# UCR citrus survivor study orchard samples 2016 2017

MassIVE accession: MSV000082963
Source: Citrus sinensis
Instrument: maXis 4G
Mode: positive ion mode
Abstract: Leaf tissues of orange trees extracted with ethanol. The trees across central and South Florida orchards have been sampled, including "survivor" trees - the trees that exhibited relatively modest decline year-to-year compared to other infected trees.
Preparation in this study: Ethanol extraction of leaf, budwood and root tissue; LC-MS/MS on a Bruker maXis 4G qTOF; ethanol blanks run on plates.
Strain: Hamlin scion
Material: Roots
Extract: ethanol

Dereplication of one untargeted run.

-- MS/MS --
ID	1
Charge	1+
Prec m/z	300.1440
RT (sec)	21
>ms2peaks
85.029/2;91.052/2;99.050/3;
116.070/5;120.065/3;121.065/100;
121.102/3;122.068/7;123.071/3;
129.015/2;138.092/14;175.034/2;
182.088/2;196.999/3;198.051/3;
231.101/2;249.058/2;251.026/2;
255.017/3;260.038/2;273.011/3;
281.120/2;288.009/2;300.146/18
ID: Ion C14H22NO6+, likely [M+H]+ of C14H21NO6; structure open.
Fragment ions: m/z 300.146 C14H22NO6+ (precursor); m/z 138.092 C8H12NO+; m/z 121.065 C8H9O+; m/z 116.070 C5H10NO2+
Possible structures for C14H21NO6 [M+H]+ (probability): 0.15 NCCc1ccc(OC2OC(CO)C(O)C(O)C2O)cc1 (in silico); 0.85 something else

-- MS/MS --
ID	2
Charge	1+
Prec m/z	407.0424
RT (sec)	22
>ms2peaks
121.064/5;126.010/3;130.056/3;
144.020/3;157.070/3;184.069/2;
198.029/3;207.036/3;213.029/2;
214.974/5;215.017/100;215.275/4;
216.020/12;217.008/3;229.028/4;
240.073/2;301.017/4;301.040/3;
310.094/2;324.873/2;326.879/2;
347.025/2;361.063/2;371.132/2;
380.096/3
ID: Composition C12H16NaO14+; not identified further. Another ion of the same compound would help confirm this.
Fragment ions: m/z 121.064 C8H9O+

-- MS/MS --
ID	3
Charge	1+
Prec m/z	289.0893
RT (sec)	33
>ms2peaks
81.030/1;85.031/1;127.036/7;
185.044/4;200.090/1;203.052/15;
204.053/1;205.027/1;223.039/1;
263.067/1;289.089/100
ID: Ion C10H18NaO8+, likely [M+Na]+ of C10H18O8; structure open. Class: Organooxygen compounds.
Fragment ions: m/z 289.089 C10H18NaO8+ (precursor); m/z 203.052 C6H12NaO6+; m/z 185.044 C8H9O5+; m/z 127.036 C4H8NaO3+; m/z 81.030 C3H6NaO+
Possible structures for C10H18O8 [M+Na]+ (probability): 0.46 CC(C)(OC1OC(CO)C(O)C(O)C1O)C(=O)O; 0.04 CC(C)(O)C(=O)OC1OC(CO)C(O)C(O)C1O (in silico); 0.50 something else

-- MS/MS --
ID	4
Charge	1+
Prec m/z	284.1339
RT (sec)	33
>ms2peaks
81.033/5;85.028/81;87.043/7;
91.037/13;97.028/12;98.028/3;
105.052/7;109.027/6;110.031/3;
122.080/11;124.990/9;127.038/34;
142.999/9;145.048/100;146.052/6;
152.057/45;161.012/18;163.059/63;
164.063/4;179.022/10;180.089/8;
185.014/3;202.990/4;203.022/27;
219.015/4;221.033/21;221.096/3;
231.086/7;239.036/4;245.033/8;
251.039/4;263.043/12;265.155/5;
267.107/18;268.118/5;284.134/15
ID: Ion C10H22NO8+, likely [M+NH4]+ of C10H18O8; structure open.
Fragment ions: m/z 284.134 C10H22NO8+ (precursor); m/z 267.107 C10H19O8+; m/z 231.086 C10H15O6+; m/z 163.059 C6H11O5+; m/z 145.048 C6H9O4+; m/z 127.038 C6H7O3+; m/z 109.027 C6H5O2+; m/z 97.028 C5H5O2+; m/z 87.043 C4H7O2+; m/z 85.028 C4H5O2+; m/z 81.033 C5H5O+

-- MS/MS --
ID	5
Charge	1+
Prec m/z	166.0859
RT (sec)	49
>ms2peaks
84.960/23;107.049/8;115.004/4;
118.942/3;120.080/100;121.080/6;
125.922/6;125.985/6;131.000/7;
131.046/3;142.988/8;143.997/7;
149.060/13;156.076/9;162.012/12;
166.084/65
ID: Composition C9H12NO2+; not identified further.
Fragment ions: m/z 166.084 C9H12NO2+ (precursor); m/z 149.060 C9H9O2+; m/z 120.080 C8H10N+; m/z 107.049 C7H7O+
Possible structures (probability): 0.22 Cinnamic acid, O=C(O)C=Cc1ccccc1 as [M+NH4]+; 0.07 Phenylalanine, NC(Cc1ccccc1)C(=O)O as [M+H]+; 0.71 something else

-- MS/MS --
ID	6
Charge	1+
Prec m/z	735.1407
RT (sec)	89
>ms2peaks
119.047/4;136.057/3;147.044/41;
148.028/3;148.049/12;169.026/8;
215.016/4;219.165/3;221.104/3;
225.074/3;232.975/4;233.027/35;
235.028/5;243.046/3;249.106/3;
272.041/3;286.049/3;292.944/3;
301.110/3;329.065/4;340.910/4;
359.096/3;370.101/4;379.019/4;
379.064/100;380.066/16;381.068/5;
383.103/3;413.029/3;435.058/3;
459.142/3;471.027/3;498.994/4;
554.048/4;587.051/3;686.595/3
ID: Composition C30H32NaO20+; not identified further.
Fragment ions: m/z 235.028 C4H11O11+; m/z 232.975 C3H5O12+; m/z 169.026 C9H6NaO2+; m/z 147.044 C9H7O2+

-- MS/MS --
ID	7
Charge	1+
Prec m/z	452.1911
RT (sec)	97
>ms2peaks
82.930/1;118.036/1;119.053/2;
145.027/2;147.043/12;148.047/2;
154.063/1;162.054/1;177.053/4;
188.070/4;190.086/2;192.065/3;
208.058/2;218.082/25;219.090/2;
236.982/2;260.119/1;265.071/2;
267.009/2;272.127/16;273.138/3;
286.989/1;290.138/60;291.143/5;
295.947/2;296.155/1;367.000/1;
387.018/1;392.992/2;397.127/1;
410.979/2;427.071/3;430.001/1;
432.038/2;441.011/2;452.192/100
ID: Ion C22H30NO9+, likely [M+H]+ of C22H29NO9; structure open.
Fragment ions: m/z 452.192 C22H30NO9+ (precursor); m/z 290.138 C16H20NO4+; m/z 272.127 C16H18NO3+; m/z 218.082 C12H12NO3+; m/z 192.065 C10H10NO3+; m/z 188.070 C11H10NO2+; m/z 177.053 C10H9O3+; m/z 147.043 C9H7O2+

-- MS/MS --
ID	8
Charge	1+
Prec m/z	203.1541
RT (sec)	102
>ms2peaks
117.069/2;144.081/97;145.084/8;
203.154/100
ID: Composition C13H19N2+; not identified further.
Fragment ions: m/z 203.154 C13H19N2+ (precursor); m/z 144.081 C10H10N+
Possible structures for C13H19N2 [M]+ (probability): 0.30 N,N,N-trimethyltryptamine, C[N+](C)(C)CCc1c[nH]c2ccccc12; 0.70 something else
